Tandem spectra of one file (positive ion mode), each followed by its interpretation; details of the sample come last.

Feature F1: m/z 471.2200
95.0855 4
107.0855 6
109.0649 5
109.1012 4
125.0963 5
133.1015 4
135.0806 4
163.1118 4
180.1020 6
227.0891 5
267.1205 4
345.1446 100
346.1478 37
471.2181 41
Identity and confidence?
No confident match or formula. Observed at 3.9 min.

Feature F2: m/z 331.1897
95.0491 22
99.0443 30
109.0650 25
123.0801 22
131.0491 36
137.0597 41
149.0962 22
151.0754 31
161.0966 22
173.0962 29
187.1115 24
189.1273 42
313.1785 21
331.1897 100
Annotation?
Composition C20H27O4+; not identified further. Observed at 3.9 min.
Annotated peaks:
95.0491 C6H7O+
99.0443 C5H7O2+
109.0650 C7H9O+
131.0491 C9H7O+
137.0597 C8H9O2+
149.0962 C10H13O+
151.0754 C9H11O2+
161.0966 C11H13O+
173.0962 C12H13O+
187.1115 C13H15O+
189.1273 C13H17O+
331.1897 C20H27O4+ precursor

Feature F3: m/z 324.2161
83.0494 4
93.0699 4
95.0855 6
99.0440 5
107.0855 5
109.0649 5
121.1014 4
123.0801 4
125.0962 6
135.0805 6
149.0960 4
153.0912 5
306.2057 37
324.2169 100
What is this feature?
Composition C18H30NO4+; not identified further. Observed at 4.0 min.
Annotated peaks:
83.0494 C5H7O+
93.0699 C7H9+
95.0855 C7H11+
99.0440 C5H7O2+
107.0855 C8H11+
109.0649 C7H9O+
149.0960 C10H13O+
153.0912 C9H13O2+
306.2057 C18H28NO3+
324.2169 C18H30NO4+ precursor

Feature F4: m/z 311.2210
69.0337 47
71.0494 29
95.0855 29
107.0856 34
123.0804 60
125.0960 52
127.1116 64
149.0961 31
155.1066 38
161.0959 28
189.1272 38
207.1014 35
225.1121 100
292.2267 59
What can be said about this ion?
Composition C18H31O4+; not identified further. Observed at 3.8 min.
Annotated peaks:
69.0337 C4H5O+
71.0494 C4H7O+
95.0855 C7H11+
107.0856 C8H11+
127.1116 C8H15O+
149.0961 C10H13O+
155.1066 C9H15O2+
161.0959 C11H13O+
225.1121 C12H17O4+

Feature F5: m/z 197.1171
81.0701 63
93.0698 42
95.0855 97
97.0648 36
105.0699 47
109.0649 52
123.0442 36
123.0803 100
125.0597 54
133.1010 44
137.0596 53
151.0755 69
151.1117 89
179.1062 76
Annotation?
Level 3: related to the [M+H-H2O]+ ion of 5-(6-Methyl-6-hydroxyheptyl)furan-2(5H)-one, CC(C)(O)CCCCCC1C=CC(=O)O1, with +O -CH2 (+1.9793 Da). That gives C11H17O3+. The formula is firmer than the structure. Observed at 4.0 min.
Annotated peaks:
81.0701 C6H9+
93.0698 C7H9+
95.0855 C7H11+
97.0648 C6H9O+
105.0699 C8H9+
109.0649 C7H9O+
123.0442 C7H7O2+
125.0597 C7H9O2+
133.1010 C10H13+
137.0596 C8H9O2+
151.0755 C9H11O2+
151.1117 C10H15O+
179.1062 C11H15O2+

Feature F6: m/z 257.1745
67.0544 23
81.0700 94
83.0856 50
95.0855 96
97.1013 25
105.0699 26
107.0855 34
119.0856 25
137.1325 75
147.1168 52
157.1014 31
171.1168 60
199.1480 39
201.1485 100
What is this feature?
Composition C14H25O4+; not identified further. Observed at 3.9 min.
Annotated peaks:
67.0544 C5H7+
81.0700 C6H9+
83.0856 C6H11+
95.0855 C7H11+
97.1013 C7H13+
105.0699 C8H9+
107.0855 C8H11+
119.0856 C9H11+
137.1325 C10H17+
147.1168 C11H15+
157.1014 C12H13+
171.1168 C13H15+
201.1485 C11H21O3+

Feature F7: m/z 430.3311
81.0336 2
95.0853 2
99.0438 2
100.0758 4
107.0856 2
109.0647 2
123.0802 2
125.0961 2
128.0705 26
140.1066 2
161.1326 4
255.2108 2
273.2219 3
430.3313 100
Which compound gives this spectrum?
Composition C27H44NO3+; not identified further. Observed at 3.9 min.
Annotated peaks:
81.0336 C5H5O+
95.0853 C7H11+
99.0438 C5H7O2+
100.0758 C5H10NO+
107.0856 C8H11+
109.0647 C7H9O+
128.0705 C6H10NO2+
140.1066 C8H14NO+
161.1326 C12H17+
255.2108 C19H27+
273.2219 C19H29O+
430.3313 C27H44NO3+ precursor

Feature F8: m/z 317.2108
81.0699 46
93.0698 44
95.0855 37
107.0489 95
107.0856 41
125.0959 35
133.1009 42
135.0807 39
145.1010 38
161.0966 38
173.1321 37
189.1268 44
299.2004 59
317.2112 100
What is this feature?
Likely formula C20H28O3 ([M+H]+, ion C20H29O3+). Observed at 3.9 min.
Annotated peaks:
81.0699 C6H9+
93.0698 C7H9+
95.0855 C7H11+
107.0489 C7H7O+
107.0856 C8H11+
133.1009 C10H13+
145.1010 C11H13+
161.0966 C11H13O+
173.1321 C13H17+
189.1268 C13H17O+
299.2004 C20H27O2+
317.2112 C20H29O3+ precursor
Candidates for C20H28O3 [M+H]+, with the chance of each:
hydroxyretinoate, CC(C=CC1=C(C)C(O)CCC1(C)C)=CC=CC(C)=CC(=O)O: 40%
CC(C=C=C1C(C)(C)CC(O)CC1(C)O)=CC=CC(C)=CC=O: 15%
3,7,11,11-tetramethyl-10,15-dioxohexadeca-2,4,6,8-tetraenal, CC(=O)CCCC(C)(C)C(=O)C=CC(C)=CC=CC(C)=CC=O: 3%
CC(C)c1ccc2c(c1)C(O)CC1C(C)(C(=O)O)CCCC21C: 3%
none of these: 39%

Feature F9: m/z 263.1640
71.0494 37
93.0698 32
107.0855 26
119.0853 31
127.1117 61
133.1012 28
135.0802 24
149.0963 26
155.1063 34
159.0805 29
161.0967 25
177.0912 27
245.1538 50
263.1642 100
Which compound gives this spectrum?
Composition C16H23O3+; not identified further. Observed at 3.9 min.
Annotated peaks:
71.0494 C4H7O+
93.0698 C7H9+
107.0855 C8H11+
119.0853 C9H11+
127.1117 C8H15O+
133.1012 C10H13+
149.0963 C10H13O+
155.1063 C9H15O2+
159.0805 C11H11O+
161.0967 C11H13O+
177.0912 C11H13O2+
245.1538 C16H21O2+
263.1642 C16H23O3+ precursor

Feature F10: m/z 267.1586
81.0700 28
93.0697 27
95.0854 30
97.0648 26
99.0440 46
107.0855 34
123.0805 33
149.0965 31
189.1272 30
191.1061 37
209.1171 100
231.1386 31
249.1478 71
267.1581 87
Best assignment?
Composition C15H23O4+; not identified further. Observed at 3.9 min.
Annotated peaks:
81.0700 C6H9+
93.0697 C7H9+
95.0854 C7H11+
97.0648 C6H9O+
99.0440 C5H7O2+
107.0855 C8H11+
149.0965 C10H13O+
189.1272 C13H17O+
191.1061 C12H15O2+
209.1171 C12H17O3+
231.1386 C15H19O2+
249.1478 C15H21O3+
267.1581 C15H23O4+ precursor

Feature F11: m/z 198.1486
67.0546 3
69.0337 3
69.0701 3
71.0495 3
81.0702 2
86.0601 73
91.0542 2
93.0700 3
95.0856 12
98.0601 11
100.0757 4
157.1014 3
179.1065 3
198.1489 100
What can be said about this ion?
Composition C11H20NO2+; not identified further. Observed at 3.9 min.
Annotated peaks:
67.0546 C5H7+
86.0601 C4H8NO+
95.0856 C7H11+
98.0601 C5H8NO+
100.0757 C5H10NO+
198.1489 C11H20NO2+ precursor

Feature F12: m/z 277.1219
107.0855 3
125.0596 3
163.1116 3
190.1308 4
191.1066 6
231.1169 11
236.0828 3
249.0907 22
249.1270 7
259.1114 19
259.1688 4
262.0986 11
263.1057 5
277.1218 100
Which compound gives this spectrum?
Composition C19H17O2+; not identified further. Observed at 3.9 min.
Annotated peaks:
107.0855 C8H11+
125.0596 C7H9O2+
231.1169 C18H15+
236.0828 C16H12O2+•
249.0907 C17H13O2+
249.1270 C18H17O+
259.1114 C19H15O+
262.0986 C18H14O2+•
263.1057 C18H15O2+
277.1218 C19H17O2+ precursor

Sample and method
Organism or sample type: Homo sapiens
Instrument: Q Exactive
Material: stool
Extract: ethanol-water (9:1)
Time: visit 2
Treatment: sleep restriction/sleep loss
Method: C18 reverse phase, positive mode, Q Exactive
Title: ONR Primary - Stool
